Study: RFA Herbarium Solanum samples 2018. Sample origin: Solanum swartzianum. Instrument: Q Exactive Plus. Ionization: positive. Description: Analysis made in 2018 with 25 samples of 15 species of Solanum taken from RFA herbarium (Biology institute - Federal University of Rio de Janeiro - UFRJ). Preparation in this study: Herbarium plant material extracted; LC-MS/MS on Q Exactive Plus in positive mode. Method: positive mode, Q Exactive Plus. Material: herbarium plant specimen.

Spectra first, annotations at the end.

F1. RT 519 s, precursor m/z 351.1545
intense: 142.0495 [C6H8NO3+] / 305.1488 [C16H21N2O4+ (loss of CH2O2)] / 351.1538 [precursor] / 170.0443 [C7H8NO4+] | moderate: 114.0549 [C5H8NO2+] / 333.1416 | faint: 194.1169 [C11H16NO2+] / 84.0446 [C4H6NO+]
F2. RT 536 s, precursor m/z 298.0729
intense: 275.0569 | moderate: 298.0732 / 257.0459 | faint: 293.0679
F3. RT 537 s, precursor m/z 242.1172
intense: 105.0336 [C7H5O+] / 121.0647 [C8H9O+] / 242.1176 [precursor]
F4. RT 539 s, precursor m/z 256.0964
intense: 228.1013 [C14H14NO2+ (loss of CO)] | moderate: 210.0908 [C14H12NO+ (loss of CH2O2)] / 182.0961 [C13H12N+ (loss of C2H2O3)] / 256.0961 [precursor]
F5. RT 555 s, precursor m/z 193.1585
intense: 193.1582 [precursor] / 135.1165 [C10H15+ (loss of C3H6O)] / 175.1477 [C13H19+ (loss of H2O)] / 119.0854 [C9H11+ (loss of C4H10O)] / 109.1012 [C8H13+ (loss of C5H8O)] | moderate: 133.1010 [C10H13+ (loss of C3H8O)] / 95.0857 [C7H11+ (loss of C6H10O)] / 121.1011 [C9H13+ (loss of C4H8O)] / 137.0957 [C9H13O+ (loss of C4H8)] / 123.0803 [C8H11O+ (loss of C5H10)] / 149.1319 [C11H17+ (loss of C2H4O)] / 107.0855 [C8H11+ (loss of C5H10O)] | faint: 81.0703 [C6H9+] / 151.1476 [C11H19+ (loss of C2H2O)]
F6. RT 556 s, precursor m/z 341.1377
intense: 341.1374 [precursor] / 323.1271 [C20H19O4+ (loss of H2O)] / 291.1008 [C19H15O3+ (loss of CH6O2)] / 137.0595 [C8H9O2+] / 271.0957 [C16H15O4+ (loss of C4H6O)] / 270.0878 [C16H14O4+•] / 187.0750 [C12H11O2+] | moderate: 311.1267 [C19H19O4+ (loss of CH2O)] / 175.0752 [C11H11O2+] / 217.0852 [C13H13O3+] / 263.1055 [C18H15O2+ (loss of C2H6O3)] / 189.0907 [C12H13O2+] / 279.1014 [C18H15O3+ (loss of C2H6O2)] / 283.0971 [C17H15O4+ (loss of C3H6O)]
F7. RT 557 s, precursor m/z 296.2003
intense: 296.2002 [precursor] | moderate: 176.1430 [C12H18N+] / 121.0647 [C8H9O+] | faint: 184.0189 / 240.0819
F8. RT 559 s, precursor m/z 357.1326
intense: 321.1114 [C20H17O4+ (loss of 2 H2O)] / 339.1219 [C20H19O5+ (loss of H2O)] / 307.0956 [C19H15O4+ (loss of CH6O2)] / 357.1331 [precursor] / 289.0851 [C19H13O3+ (loss of CH8O3)] / 327.1220 [C19H19O5+ (loss of CH2O)] | moderate: 137.0594 [C8H9O2+] / 165.0544 [C9H9O3+] / 279.1007 [C18H15O3+ (loss of C2H6O3)] / 309.1114 [C19H17O4+ (loss of CH4O2)] / 261.0907 [C18H13O2+ (loss of C2H8O4)] / 277.0849 [C18H13O3+ (loss of C2H8O3)] / 161.0591 [C10H9O2+] | faint: 247.0746 [C17H11O2+]
F9. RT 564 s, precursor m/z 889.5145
intense: 399.3250 [C27H43O2+] / 381.3146 [C27H41O+] / 85.0288 [C4H5O2+] / 129.0543 [C6H9O3+] / 99.0806 [C6H11O+] / 271.2048 [C19H27O+] / 253.1953 [C19H25+] / 417.3338 / 71.0497 [C4H7O+] / 255.2105 [C19H27+] / 293.1228 [C12H21O8+] | moderate: 147.0644 [C6H11O4+] / 109.1010 [C8H13+] / 111.0440 [C6H7O2+]
F10. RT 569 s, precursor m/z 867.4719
intense: 867.4708 [precursor] | moderate: 85.0287 [C4H5O2+] / 71.0496 [C4H7O+] / 129.0545 [C6H9O3+] | faint: 213.1631 [C16H21+] / 395.2942 [C27H39O2+] / 413.3039 [C27H41O3+] / 849.4576 / 251.1776 / 181.1222 [C11H17O2+] / 147.0651 [C6H11O4+] / 139.1117 [C9H15O+] / 111.0443 [C6H7O2+] / 167.1065 [C10H15O2+]
F11. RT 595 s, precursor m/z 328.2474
intense: 275.1997 [C18H27O2+ (loss of 2 H2O + NH3)] / 328.2480 [precursor] / 173.1169 [C9H17O3+] / 195.1375 [C12H19O2+] / 293.2103 [C18H29O3+ (loss of H2O + NH3)] / 213.1477 [C12H21O3+] | moderate: 189.1115 [C9H17O4+] / 81.0702 [C6H9+] / 107.0857 [C8H11+] / 149.1324 [C11H17+] / 155.1064 [C9H15O2+] / 69.0703 [C5H9+] / 125.0959 [C8H13O+] / 109.1014 [C8H13+]
F12. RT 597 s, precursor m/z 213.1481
intense: 149.1322 [C11H17+ (loss of CH2O2 + H2O)] / 81.0702 [C6H9+] / 93.0701 [C7H9+] / 67.0547 [C5H7+] / 159.1166 [C12H15+ (loss of 3 H2O)] / 195.1378 [C12H19O2+ (loss of H2O)] / 135.1168 [C10H15+ (loss of C2H6O3)] / 95.0858 [C7H11+] / 121.1012 [C9H13+ (loss of C3H8O3)] | moderate: 83.0858 [C6H11+] / 107.0858 [C8H11+] / 133.1009 [C10H13+ (loss of C2H8O3)] / 177.1269 [C12H17O+ (loss of 2 H2O)] / 97.0649 [C6H9O+]

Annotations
F1 (351.1545): Ion C17H23N2O6+, likely [M+H]+ of C17H22N2O6; structure open. Class: Carboxylic acids and derivatives.
F2 (298.0729): Not annotated.
F3 (242.1172): The ion is C15H16NO2+.
F4 (256.0964): Ion C15H14NO3+, likely [M+H]+ of C15H13NO3; structure open. Confidence 0.79.
Candidates for C15H13NO3 [M+H]+, with the chance of each: 0.31 O=Cc1ccc2n1C(Cc1ccccc1)C(=O)OC2; 0.69 none of these
F5 (193.1585): The ion is C13H21O+.
F6 (341.1377): The ion is C20H21O5+. Class: Furanoid lignans. Confidence 1.00.
F7 (296.2003): The ion is C20H26NO+.
F8 (357.1326): The ion is C20H21O6+. Confidence 1.00.
F9 (889.5145): Ion C45H77O17+, likely [M+H]+ of C45H76O17; structure open. Class: Steroids and steroid derivatives. Confidence 0.91.
F10 (867.4719): The ion is C45H71O16+. Class: Steroids and steroid derivatives.
F11 (328.2474): Ion C18H34NO4+, likely [M+NH4]+ of C18H30O4; structure open.
F12 (213.1481): The ion is C12H21O3+. Confidence 1.00.
